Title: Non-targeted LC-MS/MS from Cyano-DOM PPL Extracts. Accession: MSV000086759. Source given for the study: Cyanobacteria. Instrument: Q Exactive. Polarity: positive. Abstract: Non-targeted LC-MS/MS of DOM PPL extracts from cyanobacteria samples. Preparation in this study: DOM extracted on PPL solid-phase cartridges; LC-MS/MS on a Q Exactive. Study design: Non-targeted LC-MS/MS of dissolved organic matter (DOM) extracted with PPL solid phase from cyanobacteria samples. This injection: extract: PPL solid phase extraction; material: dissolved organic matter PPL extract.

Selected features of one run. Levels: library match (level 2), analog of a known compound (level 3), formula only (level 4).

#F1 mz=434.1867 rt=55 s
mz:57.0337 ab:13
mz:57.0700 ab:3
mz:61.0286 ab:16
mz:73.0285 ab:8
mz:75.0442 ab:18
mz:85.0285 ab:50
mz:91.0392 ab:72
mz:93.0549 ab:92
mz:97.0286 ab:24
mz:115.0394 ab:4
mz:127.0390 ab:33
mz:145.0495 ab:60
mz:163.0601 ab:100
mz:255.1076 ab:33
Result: Likely formula C15H28O13 ([M+NH4]+, ion C15H32NO13+). Class: Glycerolipids. Estimated probability 0.99.
Candidates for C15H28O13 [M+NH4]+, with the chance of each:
OCC(O)COC1OC(COC2OC(CO)C(O)C(O)C2O)C(O)C(O)C1O, p=0.09
OCC1OC(OCC(O)COC2OC(CO)C(O)C(O)C2O)C(O)C(O)C1O, p=0.05
2-(D-glucopyranosyloxy)-3-hydroxypropyl D-galactopyranoside, OCC(COC1OC(CO)C(O)C(O)C1O)OC1OC(CO)C(O)C(O)C1O, p=0.04
other, p=0.82
Fragment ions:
57.0337 C3H5O+
61.0286 C2H5O2+
73.0285 C3H5O2+
75.0442 C3H7O2+
85.0285 C4H5O2+
91.0392 C3H7O3+
93.0549 C3H9O3+
97.0286 C5H5O2+
127.0390 C6H7O3+
145.0495 C6H9O4+
163.0601 C6H11O5+
255.1076 C9H19O8+

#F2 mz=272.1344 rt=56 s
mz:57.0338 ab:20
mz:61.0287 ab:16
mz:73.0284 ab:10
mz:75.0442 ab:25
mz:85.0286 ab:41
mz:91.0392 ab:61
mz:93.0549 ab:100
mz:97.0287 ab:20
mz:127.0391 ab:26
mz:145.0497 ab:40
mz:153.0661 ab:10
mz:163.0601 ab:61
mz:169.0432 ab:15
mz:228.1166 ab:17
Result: Likely formula C9H18O8 ([M+NH4]+, ion C9H22NO8+). Estimated probability 0.99.
Candidates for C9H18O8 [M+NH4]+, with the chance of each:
2-(alpha-galactosyl)glycerol, OCC(CO)OC1OC(CO)C(O)C(O)C1O, p=0.18
OCC(O)COC1OC(CO)C(O)C(O)C1O, p=0.08
other, p=0.74
Fragment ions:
57.0338 C3H5O+
61.0287 C2H5O2+
73.0284 C3H5O2+
75.0442 C3H7O2+
85.0286 C4H5O2+
91.0392 C3H7O3+
93.0549 C3H9O3+
97.0287 C5H5O2+
127.0391 C6H7O3+
145.0497 C6H9O4+
163.0601 C6H11O5+

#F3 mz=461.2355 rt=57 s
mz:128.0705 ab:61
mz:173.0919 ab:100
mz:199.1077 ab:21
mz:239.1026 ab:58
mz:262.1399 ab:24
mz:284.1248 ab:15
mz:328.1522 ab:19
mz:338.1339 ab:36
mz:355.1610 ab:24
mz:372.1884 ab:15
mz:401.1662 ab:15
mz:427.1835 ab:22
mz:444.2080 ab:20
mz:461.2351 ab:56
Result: Likely formula C18H32N6O8 ([M+H]+, ion C18H33N6O8+). Class: Carboxylic acids and derivatives. Estimated probability 0.99.
Candidates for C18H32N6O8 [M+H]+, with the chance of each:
CC(N)C(=O)NC(CCC(=O)NC(CCCC(N)C(=O)O)C(=O)NC(C)C(=O)O)C(N)=O (in silico), p=0.21
other, p=0.79
Fragment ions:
128.0705 C6H10NO2+
173.0919 C7H13N2O3+
199.1077 C9H15N2O3+
239.1026 C11H15N2O4+
262.1399 C10H20N3O5+
284.1248 C12H18N3O5+
338.1339 C15H20N3O6+
355.1610 C15H23N4O6+
372.1884 C15H26N5O6+ loss of C3H7NO2
401.1662 C16H25N4O8+ loss of C2H8N2
444.2080 C18H30N5O8+ loss of NH3
461.2351 C18H33N6O8+ precursor

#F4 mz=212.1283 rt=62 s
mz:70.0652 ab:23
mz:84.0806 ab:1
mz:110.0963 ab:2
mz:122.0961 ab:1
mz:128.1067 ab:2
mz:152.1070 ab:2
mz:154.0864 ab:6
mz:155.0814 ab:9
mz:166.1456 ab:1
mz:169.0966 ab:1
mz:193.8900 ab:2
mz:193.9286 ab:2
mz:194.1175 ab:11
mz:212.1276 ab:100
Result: Ion formula C11H18NO3+; adduct and structure open. Estimated probability 0.97.
Fragment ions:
70.0652 C4H8N+
84.0806 C5H10N+
110.0963 C7H12N+
122.0961 C8H12N+ loss of C3H6O3
128.1067 C7H14NO+ loss of C4H4O2
152.1070 C9H14NO+ loss of C2H4O2
154.0864 C8H12NO2+ loss of C3H6O
194.1175 C11H16NO2+ loss of H2O
212.1276 C11H18NO3+ precursor

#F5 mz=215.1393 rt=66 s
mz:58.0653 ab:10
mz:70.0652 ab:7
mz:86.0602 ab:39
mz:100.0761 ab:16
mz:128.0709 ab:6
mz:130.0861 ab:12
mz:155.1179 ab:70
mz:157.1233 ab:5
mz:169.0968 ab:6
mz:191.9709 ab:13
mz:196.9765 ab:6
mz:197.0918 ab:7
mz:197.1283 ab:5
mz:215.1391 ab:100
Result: Likely formula C10H18N2O3 ([M+H]+, ion C10H19N2O3+). Estimated probability 0.88.
Candidates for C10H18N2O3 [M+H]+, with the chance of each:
H-Pro-Val-OH, CC(C)C(NC(=O)C1CCCN1)C(=O)O, p=0.12
other, p=0.88
Fragment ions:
58.0653 C3H8N+
70.0652 C4H8N+
86.0602 C4H8NO+
100.0761 C5H10NO+
128.0709 C6H10NO2+ loss of C4H9NO
130.0861 C6H12NO2+ loss of C4H7NO
155.1179 C8H15N2O+ loss of C2H4O2
169.0968 C8H13N2O2+ loss of C2H6O
197.1283 C10H17N2O2+ loss of H2O
215.1391 C10H19N2O3+ precursor

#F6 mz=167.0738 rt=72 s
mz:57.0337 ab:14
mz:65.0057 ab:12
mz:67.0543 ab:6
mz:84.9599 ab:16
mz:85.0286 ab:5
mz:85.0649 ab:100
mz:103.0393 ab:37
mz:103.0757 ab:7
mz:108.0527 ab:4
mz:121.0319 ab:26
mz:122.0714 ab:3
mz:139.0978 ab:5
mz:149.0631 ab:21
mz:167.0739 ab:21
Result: Likely formula C6H14O3S ([M+H]+, ion C6H15O3S+). Estimated probability 0.94.
Candidates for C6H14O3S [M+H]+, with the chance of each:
C[S+]([O-])CCC(O)CCO (in silico), p=0.15
CC(O)C(O)CC[S+](C)[O-] (in silico), p=0.06
other, p=0.79
Fragment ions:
57.0337 C3H5O+
65.0057 CH5OS+
67.0543 C5H7+
85.0286 C4H5O2+ loss of C2H10OS
85.0649 C5H9O+ loss of CH6O2S
103.0393 C4H7O3+ loss of C2H8S
103.0757 C5H11O2+ loss of CH4OS
121.0319 C4H9O2S+ loss of C2H6O
149.0631 C6H13O2S+ loss of H2O
167.0739 C6H15O3S+ precursor

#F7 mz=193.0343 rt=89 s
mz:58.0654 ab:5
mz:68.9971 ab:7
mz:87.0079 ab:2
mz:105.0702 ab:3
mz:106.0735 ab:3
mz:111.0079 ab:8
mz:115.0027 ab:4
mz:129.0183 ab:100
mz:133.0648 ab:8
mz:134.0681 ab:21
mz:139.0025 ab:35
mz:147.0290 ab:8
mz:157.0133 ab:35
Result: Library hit: Citric acid; C6H8O7; [M+H]+; O=C(O)CC(O)(CC(=O)O)C(=O)O. Class: Organic acids and derivatives > Carboxylic acids and derivatives.
Fragment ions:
68.9971 C3HO2+
111.0079 C5H3O3+ loss of CH6O4
115.0027 C4H3O4+ loss of C2H6O3
129.0183 C5H5O4+ loss of CH2O2 + H2O
147.0290 C5H7O5+ loss of CH2O2
157.0133 C6H5O5+ loss of 2 H2O

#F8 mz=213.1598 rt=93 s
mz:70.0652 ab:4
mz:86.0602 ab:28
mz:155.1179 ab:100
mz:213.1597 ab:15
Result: Likely formula C11H20N2O2 ([M+H]+, ion C11H21N2O2+). Estimated probability 0.93.
Candidates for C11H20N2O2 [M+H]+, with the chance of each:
N-ethyl-N-methyl-2-(2-oxopropyl)pyrrolidine-1-carboxamide, CCN(C)C(=O)N1CCCC1CC(C)=O, p=0.15
N-methyl-3-[2-(2-oxopropyl)pyrrolidin-1-yl]propanamide, CNC(=O)CCN1CCCC1CC(C)=O, p=0.04
other, p=0.81
Fragment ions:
70.0652 C4H8N+
86.0602 C4H8NO+
155.1179 C8H15N2O+ loss of C3H6O
213.1597 C11H21N2O2+ precursor

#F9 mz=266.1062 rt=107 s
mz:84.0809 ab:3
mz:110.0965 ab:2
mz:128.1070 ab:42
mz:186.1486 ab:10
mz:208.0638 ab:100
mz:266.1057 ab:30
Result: Likely formula C10H19NO5S ([M+H]+, ion C10H20NO5S+). Estimated probability 0.96.
Fragment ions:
128.1070 C7H14NO+
186.1486 C10H20NO2+ loss of SO3
208.0638 C7H14NO4S+ loss of C3H6O
266.1057 C10H20NO5S+ precursor

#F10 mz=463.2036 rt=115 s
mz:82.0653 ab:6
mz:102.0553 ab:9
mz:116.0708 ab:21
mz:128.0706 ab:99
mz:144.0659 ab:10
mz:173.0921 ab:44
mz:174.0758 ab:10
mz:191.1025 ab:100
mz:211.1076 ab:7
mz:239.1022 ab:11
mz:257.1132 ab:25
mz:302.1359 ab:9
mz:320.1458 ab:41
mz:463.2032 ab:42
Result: Likely formula C18H30N4O10 ([M+H]+, ion C18H31N4O10+). Estimated probability 0.97.
Candidates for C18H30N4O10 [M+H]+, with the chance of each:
CC(O)C(=O)NC(C)C(=O)NC(CCC(=O)NC(CCCC(N)C(=O)O)C(=O)O)C(=O)O (in silico), p=0.22
other, p=0.78
Fragment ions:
82.0653 C5H8N+
102.0553 C4H8NO2+
116.0708 C5H10NO2+
128.0706 C6H10NO2+
144.0659 C6H10NO3+
173.0921 C7H13N2O3+
174.0758 C7H12NO4+
191.1025 C7H15N2O4+
211.1076 C10H15N2O3+
239.1022 C11H15N2O4+
257.1132 C11H17N2O5+
302.1359 C12H20N3O6+
320.1458 C12H22N3O7+
463.2032 C18H31N4O10+ precursor

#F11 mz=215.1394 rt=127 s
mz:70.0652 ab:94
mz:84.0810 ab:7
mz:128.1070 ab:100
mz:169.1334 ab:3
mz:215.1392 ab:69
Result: Likely formula C10H18N2O3 ([M+H]+, ion C10H19N2O3+). Class: Carboxylic acids and derivatives. Estimated probability 0.91.
Fragment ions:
70.0652 C4H8N+
84.0810 C5H10N+
128.1070 C7H14NO+ loss of C3H5NO2
215.1392 C10H19N2O3+ precursor

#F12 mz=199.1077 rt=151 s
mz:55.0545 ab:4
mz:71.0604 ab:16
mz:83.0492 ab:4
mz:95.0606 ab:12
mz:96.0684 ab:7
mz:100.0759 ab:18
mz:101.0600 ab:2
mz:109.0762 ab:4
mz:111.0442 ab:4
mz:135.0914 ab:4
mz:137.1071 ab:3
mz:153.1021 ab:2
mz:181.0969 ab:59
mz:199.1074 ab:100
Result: Tentative composition C9H15N2O3+. Estimated probability 0.65.
Fragment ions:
55.0545 C4H7+
71.0604 C3H7N2+
83.0492 C5H7O+
95.0606 C5H7N2+
100.0759 C5H10NO+ loss of C4H5NO2
109.0762 C6H9N2+ loss of C3H6O3
111.0442 C6H7O2+ loss of C3H8N2O
135.0914 C8H11N2+ loss of CH2O2 + H2O
137.1071 C8H13N2+ loss of CH2O3
181.0969 C9H13N2O2+ loss of H2O
199.1074 C9H15N2O3+ precursor

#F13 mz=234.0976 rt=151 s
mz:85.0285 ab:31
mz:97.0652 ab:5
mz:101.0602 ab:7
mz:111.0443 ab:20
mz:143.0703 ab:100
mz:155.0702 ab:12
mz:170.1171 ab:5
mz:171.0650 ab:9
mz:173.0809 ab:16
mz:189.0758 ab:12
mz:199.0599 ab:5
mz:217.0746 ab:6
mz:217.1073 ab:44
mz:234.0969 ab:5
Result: Ion formula C9H16NO6+; adduct and structure open. Estimated probability 0.98.
Fragment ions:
85.0285 C4H5O2+
97.0652 C6H9O+
101.0602 C5H9O2+
111.0443 C6H7O2+
143.0703 C7H11O3+ loss of C2H5NO3
155.0702 C8H11O3+ loss of CH5NO3
171.0650 C8H11O4+ loss of CH5NO2
173.0809 C8H13O4+ loss of CH3NO2
189.0758 C8H13O5+ loss of CH3NO
199.0599 C9H11O5+ loss of H2O + NH3
234.0969 C9H16NO6+ precursor

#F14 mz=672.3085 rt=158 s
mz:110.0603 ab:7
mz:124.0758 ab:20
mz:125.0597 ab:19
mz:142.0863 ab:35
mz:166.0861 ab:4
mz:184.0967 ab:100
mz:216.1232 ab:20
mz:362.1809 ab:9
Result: Ion formula C28H50NO17+; adduct and structure open. Class: Organooxygen compounds. Estimated probability 0.90.
Fragment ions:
110.0603 C6H8NO+
124.0758 C7H10NO+
125.0597 C7H9O2+
142.0863 C7H12NO2+
184.0967 C9H14NO3+
216.1232 C10H18NO4+
362.1809 C16H28NO8+

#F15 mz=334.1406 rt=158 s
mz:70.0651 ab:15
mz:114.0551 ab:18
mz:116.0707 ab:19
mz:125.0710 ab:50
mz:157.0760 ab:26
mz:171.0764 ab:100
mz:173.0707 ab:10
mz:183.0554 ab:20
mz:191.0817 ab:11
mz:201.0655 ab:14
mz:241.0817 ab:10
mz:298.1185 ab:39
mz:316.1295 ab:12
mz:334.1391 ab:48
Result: Likely formula C16H19N3O5 ([M+H]+, ion C16H20N3O5+). Class: Carboxylic acids and derivatives. Estimated probability 0.97.
Candidates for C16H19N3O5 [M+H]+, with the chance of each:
NC(CC1(O)C(=O)Nc2ccccc21)C(=O)N1CCCC1C(=O)O (in silico), p=0.18
other, p=0.82
Fragment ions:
70.0651 C4H8N+
114.0551 C5H8NO2+
116.0707 C5H10NO2+
125.0710 C6H9N2O+
157.0760 C10H9N2+
171.0764 C7H11N2O3+
173.0707 C10H9N2O+
183.0554 C11H7N2O+
191.0817 C10H11N2O2+
201.0655 C11H9N2O2+
241.0817 C10H13N2O5+ loss of C6H7N
298.1185 C16H16N3O3+ loss of 2 H2O
316.1295 C16H18N3O4+ loss of H2O
334.1391 C16H20N3O5+ precursor

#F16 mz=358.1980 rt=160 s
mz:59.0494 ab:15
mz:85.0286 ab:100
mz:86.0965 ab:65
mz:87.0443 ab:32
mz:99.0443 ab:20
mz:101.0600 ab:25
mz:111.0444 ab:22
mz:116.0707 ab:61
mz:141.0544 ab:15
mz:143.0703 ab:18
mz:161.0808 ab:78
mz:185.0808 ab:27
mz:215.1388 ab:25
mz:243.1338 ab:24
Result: Likely formula C16H27N3O6 ([M+H]+, ion C16H28N3O6+). Estimated probability 0.99.
Fragment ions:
59.0494 C3H7O+
85.0286 C4H5O2+
86.0965 C5H12N+
87.0443 C4H7O2+
99.0443 C5H7O2+
101.0600 C5H9O2+
111.0444 C6H7O2+
116.0707 C5H10NO2+
141.0544 C7H9O3+
143.0703 C7H11O3+
161.0808 C7H13O4+
185.0808 C9H13O4+
215.1388 C10H19N2O3+
243.1338 C11H19N2O4+

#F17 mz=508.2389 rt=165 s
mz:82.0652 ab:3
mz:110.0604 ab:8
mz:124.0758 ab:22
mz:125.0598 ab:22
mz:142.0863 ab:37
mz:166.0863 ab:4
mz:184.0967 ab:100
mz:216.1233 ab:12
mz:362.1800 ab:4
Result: The ion is best explained as C22H38NO12+.
Fragment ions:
110.0604 C6H8NO+
124.0758 C7H10NO+
125.0598 C7H9O2+
142.0863 C7H12NO2+
184.0967 C9H14NO3+
216.1233 C10H18NO4+

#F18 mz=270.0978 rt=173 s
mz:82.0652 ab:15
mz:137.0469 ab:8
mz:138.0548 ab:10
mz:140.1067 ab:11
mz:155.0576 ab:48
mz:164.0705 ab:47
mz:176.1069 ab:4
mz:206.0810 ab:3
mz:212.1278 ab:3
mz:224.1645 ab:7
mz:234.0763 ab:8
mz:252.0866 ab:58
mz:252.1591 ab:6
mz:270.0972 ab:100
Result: Likely formula C12H15NO6 ([M+H]+, ion C12H16NO6+). Estimated probability 0.80.
Fragment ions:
82.0652 C5H8N+
137.0469 C7H7NO2+•
138.0548 C7H8NO2+
140.1067 C8H14NO+
155.0576 C7H9NO3+•
164.0705 C9H10NO2+
206.0810 C11H12NO3+ loss of CH2O2 + H2O
234.0763 C12H12NO4+ loss of 2 H2O
252.0866 C12H14NO5+ loss of H2O
270.0972 C12H16NO6+ precursor

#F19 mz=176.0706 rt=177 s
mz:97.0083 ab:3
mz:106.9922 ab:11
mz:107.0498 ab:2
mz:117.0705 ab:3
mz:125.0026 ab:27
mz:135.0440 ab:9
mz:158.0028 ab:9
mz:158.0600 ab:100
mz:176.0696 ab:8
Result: Likely formula C10H9NO2 ([M+H]+, ion C10H10NO2+). Estimated probability 0.95.
Fragment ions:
135.0440 C8H7O2+ loss of C2H3N
158.0600 C10H8NO+ loss of H2O
176.0696 C10H10NO2+ precursor

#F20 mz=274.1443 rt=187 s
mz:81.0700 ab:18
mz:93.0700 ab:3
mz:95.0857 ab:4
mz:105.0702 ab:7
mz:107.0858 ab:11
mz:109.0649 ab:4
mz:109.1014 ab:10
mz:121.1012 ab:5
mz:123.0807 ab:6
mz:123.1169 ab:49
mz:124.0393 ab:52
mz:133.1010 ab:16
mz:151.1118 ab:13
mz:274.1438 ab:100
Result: Ion formula C16H20NO3+; adduct and structure open. Estimated probability 0.99.
Fragment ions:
81.0700 C6H9+
93.0700 C7H9+
95.0857 C7H11+
105.0702 C8H9+
107.0858 C8H11+
109.0649 C7H9O+
109.1014 C8H13+
121.1012 C9H13+
123.0807 C8H11O+
123.1169 C9H15+
124.0393 C6H6NO2+
133.1010 C10H13+
151.1118 C10H15O+
274.1438 C16H20NO3+ precursor

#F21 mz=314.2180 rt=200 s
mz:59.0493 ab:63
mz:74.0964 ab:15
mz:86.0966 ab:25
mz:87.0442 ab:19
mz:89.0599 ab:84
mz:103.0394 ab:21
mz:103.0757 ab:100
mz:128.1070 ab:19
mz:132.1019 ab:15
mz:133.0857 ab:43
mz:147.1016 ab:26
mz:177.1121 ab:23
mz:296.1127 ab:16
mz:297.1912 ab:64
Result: Ion formula C13H32NO7+; adduct and structure open. Class: Organooxygen compounds. Estimated probability 1.00.
Fragment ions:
59.0493 C3H7O+
87.0442 C4H7O2+
89.0599 C4H9O2+
103.0394 C4H7O3+
103.0757 C5H11O2+
133.0857 C6H13O3+
147.1016 C7H15O3+
297.1912 C13H29O7+ loss of NH3

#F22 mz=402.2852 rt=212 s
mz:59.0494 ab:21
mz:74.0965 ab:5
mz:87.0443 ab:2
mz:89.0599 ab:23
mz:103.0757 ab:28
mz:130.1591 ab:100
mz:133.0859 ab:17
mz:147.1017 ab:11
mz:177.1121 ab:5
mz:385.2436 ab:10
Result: C21H40NO6+ fits the precursor and fragments; [M+H]+ of C21H39NO6. Structure not assigned.
Fragment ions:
59.0494 C3H7O+
74.0965 C4H12N+
103.0757 C5H11O2+
130.1591 C8H20N+
147.1017 C7H15O3+

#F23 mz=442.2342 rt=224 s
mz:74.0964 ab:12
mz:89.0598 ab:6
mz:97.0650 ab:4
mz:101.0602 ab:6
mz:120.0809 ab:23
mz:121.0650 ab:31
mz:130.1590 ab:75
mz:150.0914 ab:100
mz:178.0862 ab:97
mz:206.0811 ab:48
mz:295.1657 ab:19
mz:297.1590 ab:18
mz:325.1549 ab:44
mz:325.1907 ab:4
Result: Likely formula C24H31N3O5 ([M+H]+, ion C24H32N3O5+). Class: Carboxylic acids and derivatives. Estimated probability 0.97.
Fragment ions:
74.0964 C4H12N+
101.0602 C5H9O2+
120.0809 C8H10N+
121.0650 C8H9O+
130.1590 C8H20N+
150.0914 C9H12NO+
178.0862 C10H12NO2+
206.0811 C11H12NO3+
295.1657 C15H23N2O4+
297.1590 C18H21N2O2+
325.1549 C19H21N2O3+

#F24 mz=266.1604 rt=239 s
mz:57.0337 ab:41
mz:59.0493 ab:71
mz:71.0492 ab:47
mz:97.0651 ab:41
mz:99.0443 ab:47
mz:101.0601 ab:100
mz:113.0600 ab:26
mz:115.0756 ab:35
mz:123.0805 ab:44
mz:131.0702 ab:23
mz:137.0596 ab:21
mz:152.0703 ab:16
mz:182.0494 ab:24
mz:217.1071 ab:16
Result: Likely formula C11H20O6 ([M+NH4]+, ion C11H24NO6+). Estimated probability 0.76.
Fragment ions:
57.0337 C3H5O+
59.0493 C3H7O+
71.0492 C4H7O+
97.0651 C6H9O+
99.0443 C5H7O2+
101.0601 C5H9O2+
113.0600 C6H9O2+
115.0756 C6H11O2+
123.0805 C8H11O+
131.0702 C6H11O3+
137.0596 C8H9O2+
152.0703 C8H10NO2+
217.1071 C10H17O5+ loss of CH7NO

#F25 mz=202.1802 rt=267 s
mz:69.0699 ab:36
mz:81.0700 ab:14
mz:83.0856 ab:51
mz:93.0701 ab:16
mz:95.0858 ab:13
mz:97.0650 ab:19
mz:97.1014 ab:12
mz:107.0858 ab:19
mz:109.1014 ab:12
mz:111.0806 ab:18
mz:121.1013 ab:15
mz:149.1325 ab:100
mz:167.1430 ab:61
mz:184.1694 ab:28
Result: Ion formula C11H24NO2+; adduct and structure open. Estimated probability 1.00.
Fragment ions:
69.0699 C5H9+
81.0700 C6H9+
83.0856 C6H11+
93.0701 C7H9+
95.0858 C7H11+
97.0650 C6H9O+
97.1014 C7H13+
107.0858 C8H11+ loss of C3H13NO2
109.1014 C8H13+ loss of C3H11NO2
111.0806 C7H11O+ loss of C4H13NO
121.1013 C9H13+ loss of C2H11NO2
149.1325 C11H17+ loss of 2 H2O + NH3
167.1430 C11H19O+ loss of H2O + NH3
184.1694 C11H22NO+ loss of H2O

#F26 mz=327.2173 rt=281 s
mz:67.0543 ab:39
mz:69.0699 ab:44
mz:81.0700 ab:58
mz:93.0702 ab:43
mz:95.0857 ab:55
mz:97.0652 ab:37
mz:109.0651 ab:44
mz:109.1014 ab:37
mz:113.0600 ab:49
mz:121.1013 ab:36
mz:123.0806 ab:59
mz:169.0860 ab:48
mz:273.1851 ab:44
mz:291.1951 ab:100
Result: Ion formula C18H31O5+; adduct and structure open. Estimated probability 1.00.
Fragment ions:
67.0543 C5H7+
69.0699 C5H9+
81.0700 C6H9+
93.0702 C7H9+
95.0857 C7H11+
97.0652 C6H9O+
109.0651 C7H9O+
109.1014 C8H13+
113.0600 C6H9O2+
121.1013 C9H13+
123.0806 C8H11O+
169.0860 C9H13O3+
273.1851 C18H25O2+ loss of 3 H2O
291.1951 C18H27O3+ loss of 2 H2O

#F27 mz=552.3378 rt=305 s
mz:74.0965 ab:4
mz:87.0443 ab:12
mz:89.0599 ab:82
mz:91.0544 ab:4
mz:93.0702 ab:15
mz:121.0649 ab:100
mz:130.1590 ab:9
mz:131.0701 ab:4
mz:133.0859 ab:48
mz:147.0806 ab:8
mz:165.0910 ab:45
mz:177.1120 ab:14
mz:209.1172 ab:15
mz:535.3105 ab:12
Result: Ion formula C26H50NO11+; adduct and structure open. Class: Phenol ethers. Estimated probability 1.00.
Fragment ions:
87.0443 C4H7O2+
89.0599 C4H9O2+
91.0544 C7H7+
93.0702 C7H9+
121.0649 C8H9O+
133.0859 C6H13O3+
147.0806 C10H11O+
165.0910 C10H13O2+
177.1120 C8H17O4+
209.1172 C12H17O3+
535.3105 C26H47O11+ loss of NH3

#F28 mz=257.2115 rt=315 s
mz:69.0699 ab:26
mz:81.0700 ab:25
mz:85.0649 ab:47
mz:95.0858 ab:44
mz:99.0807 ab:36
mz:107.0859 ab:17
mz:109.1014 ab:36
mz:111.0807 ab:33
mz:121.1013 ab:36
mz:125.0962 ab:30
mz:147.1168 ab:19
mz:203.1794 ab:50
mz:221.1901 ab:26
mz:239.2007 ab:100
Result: Ion formula C15H29O3+; adduct and structure open. Estimated probability 0.99.
Fragment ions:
69.0699 C5H9+
81.0700 C6H9+
85.0649 C5H9O+
95.0858 C7H11+
99.0807 C6H11O+
107.0859 C8H11+
109.1014 C8H13+
111.0807 C7H11O+
121.1013 C9H13+
125.0962 C8H13O+
203.1794 C15H23+ loss of 3 H2O
221.1901 C15H25O+ loss of 2 H2O
239.2007 C15H27O2+ loss of H2O

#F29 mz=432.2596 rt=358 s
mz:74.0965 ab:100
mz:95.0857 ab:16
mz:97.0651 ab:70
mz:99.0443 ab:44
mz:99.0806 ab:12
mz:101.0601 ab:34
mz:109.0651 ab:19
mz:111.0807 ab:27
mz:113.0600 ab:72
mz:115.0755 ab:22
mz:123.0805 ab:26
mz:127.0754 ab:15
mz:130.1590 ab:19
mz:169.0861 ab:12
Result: Tentative composition C21H38NO8+. Estimated probability 0.89.
Fragment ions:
95.0857 C7H11+
97.0651 C6H9O+
99.0443 C5H7O2+
99.0806 C6H11O+
101.0601 C5H9O2+
109.0651 C7H9O+
111.0807 C7H11O+
113.0600 C6H9O2+
115.0755 C6H11O2+
123.0805 C8H11O+
127.0754 C7H11O2+
169.0861 C9H13O3+

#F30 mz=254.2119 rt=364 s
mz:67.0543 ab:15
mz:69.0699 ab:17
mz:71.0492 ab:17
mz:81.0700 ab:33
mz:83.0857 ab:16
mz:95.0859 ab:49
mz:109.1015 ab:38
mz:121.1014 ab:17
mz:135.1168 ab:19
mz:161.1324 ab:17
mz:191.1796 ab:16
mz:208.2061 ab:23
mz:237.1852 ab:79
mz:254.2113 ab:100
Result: Ion formula C15H28NO2+; adduct and structure open. Estimated probability 1.00.
Fragment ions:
67.0543 C5H7+
69.0699 C5H9+
71.0492 C4H7O+
81.0700 C6H9+
83.0857 C6H11+
95.0859 C7H11+
109.1015 C8H13+
121.1014 C9H13+
135.1168 C10H15+
161.1324 C12H17+ loss of C3H11NO2
191.1796 C14H23+ loss of CH5NO2
208.2061 C14H26N+ loss of CH2O2
237.1852 C15H25O2+ loss of NH3
254.2113 C15H28NO2+ precursor

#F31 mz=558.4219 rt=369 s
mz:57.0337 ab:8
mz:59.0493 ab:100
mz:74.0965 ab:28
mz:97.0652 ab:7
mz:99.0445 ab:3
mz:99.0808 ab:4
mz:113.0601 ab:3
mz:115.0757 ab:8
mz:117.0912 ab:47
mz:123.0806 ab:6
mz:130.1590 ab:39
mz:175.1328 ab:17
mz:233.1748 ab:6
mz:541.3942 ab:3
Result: Ion formula C27H60NO10+; adduct and structure open. Class: Organooxygen compounds. Estimated probability 0.96.
Fragment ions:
57.0337 C3H5O+
59.0493 C3H7O+
97.0652 C6H9O+
115.0757 C6H11O2+
117.0912 C6H13O2+
123.0806 C8H11O+
175.1328 C9H19O3+
233.1748 C12H25O4+

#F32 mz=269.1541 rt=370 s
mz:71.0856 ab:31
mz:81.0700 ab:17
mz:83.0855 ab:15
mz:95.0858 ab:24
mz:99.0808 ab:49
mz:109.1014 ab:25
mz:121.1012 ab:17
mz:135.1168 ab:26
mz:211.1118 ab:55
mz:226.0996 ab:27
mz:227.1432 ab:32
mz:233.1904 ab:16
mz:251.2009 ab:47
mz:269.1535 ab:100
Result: Ion formula C18H21O2+; adduct and structure open. Estimated probability 0.95.
Fragment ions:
71.0856 C5H11+
81.0700 C6H9+
83.0855 C6H11+
95.0858 C7H11+
99.0808 C6H11O+
109.1014 C8H13+
121.1012 C9H13+
135.1168 C10H15+
211.1118 C15H15O+ loss of C3H6O
226.0996 C15H14O2+•
227.1432 C16H19O+ loss of C2H2O
269.1535 C18H21O2+ precursor

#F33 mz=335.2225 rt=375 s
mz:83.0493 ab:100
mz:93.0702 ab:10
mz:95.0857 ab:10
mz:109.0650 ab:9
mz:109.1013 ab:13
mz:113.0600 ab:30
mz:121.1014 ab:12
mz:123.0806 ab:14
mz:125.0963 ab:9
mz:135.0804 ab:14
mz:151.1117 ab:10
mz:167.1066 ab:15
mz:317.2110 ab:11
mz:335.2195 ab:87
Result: Unassigned.

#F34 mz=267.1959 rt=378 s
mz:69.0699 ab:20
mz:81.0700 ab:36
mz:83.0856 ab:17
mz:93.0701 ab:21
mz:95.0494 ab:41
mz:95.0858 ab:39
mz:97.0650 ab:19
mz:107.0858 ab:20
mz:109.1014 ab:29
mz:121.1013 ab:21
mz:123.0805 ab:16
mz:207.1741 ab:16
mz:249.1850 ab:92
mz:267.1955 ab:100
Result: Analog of FA 18:2;O; mass difference -30.0470, -C2H6. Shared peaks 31, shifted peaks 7. Likely C16H26O3, observed as [M+H]+. The formula is firmer than the structure.
Fragment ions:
69.0699 C5H9+
81.0700 C6H9+
83.0856 C6H11+
93.0701 C7H9+
95.0494 C6H7O+
95.0858 C7H11+
97.0650 C6H9O+
107.0858 C8H11+
109.1014 C8H13+
121.1013 C9H13+
123.0805 C8H11O+
249.1850 C16H25O2+ loss of H2O
267.1955 C16H27O3+ precursor

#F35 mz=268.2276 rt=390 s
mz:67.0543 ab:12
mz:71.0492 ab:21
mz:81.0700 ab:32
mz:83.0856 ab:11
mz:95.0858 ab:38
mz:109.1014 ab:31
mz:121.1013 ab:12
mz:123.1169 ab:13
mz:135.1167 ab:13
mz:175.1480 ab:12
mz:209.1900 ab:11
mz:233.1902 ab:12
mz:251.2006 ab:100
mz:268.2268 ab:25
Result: Ion formula C16H30NO2+; adduct and structure open. Estimated probability 0.98.
Fragment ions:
67.0543 C5H7+
71.0492 C4H7O+
81.0700 C6H9+
83.0856 C6H11+
95.0858 C7H11+
109.1014 C8H13+
121.1013 C9H13+
123.1169 C9H15+
135.1167 C10H15+
175.1480 C13H19+ loss of C3H11NO2
209.1900 C14H25O+ loss of C2H5NO
233.1902 C16H25O+ loss of H2O + NH3
251.2006 C16H27O2+ loss of NH3
268.2268 C16H30NO2+ precursor
